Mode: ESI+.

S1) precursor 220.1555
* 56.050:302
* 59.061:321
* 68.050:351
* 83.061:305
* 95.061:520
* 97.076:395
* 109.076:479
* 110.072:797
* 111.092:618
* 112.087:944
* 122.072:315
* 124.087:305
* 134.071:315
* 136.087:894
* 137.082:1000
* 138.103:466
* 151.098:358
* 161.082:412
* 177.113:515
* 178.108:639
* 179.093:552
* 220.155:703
Assigned ions: 137.082 C6H9N4+, 136.087 C7H10N3+, 112.087 C5H10N3+, 110.072 C5H8N3+. Ion formula probably C11H18N5+. Confidence 0.52. It comes off at 5.3 min.

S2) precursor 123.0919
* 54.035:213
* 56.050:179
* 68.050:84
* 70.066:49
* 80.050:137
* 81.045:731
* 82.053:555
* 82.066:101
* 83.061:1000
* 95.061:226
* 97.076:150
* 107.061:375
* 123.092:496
Peaks explained: 107.061 C6H7N2+, 95.061 C5H7N2+, 83.061 C4H7N2+, 81.045 C4H5N2+, 56.050 C3H6N+, 54.035 C3H4N+. Ion formula probably C7H11N2+. Confidence 0.76. It comes off at 5.5 min.

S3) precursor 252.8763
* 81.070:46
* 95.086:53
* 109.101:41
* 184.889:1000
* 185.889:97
Unknown. It comes off at 5.6 min.

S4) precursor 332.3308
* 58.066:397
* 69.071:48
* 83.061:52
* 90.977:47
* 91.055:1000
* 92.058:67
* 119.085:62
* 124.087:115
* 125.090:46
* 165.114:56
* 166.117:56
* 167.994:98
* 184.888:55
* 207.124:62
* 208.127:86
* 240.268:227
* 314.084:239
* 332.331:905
The ion is C23H42N+. Class: Benzene and substituted derivatives. Confidence 1.00. It comes off at 5.6 min.

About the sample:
Mass spectrometer: Q Exactive
Sample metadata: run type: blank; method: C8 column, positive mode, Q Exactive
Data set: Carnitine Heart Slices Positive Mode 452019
Keywords: Positive Polarity, C8 Column, Mice, Carnitine, Heart Slices, LCMS
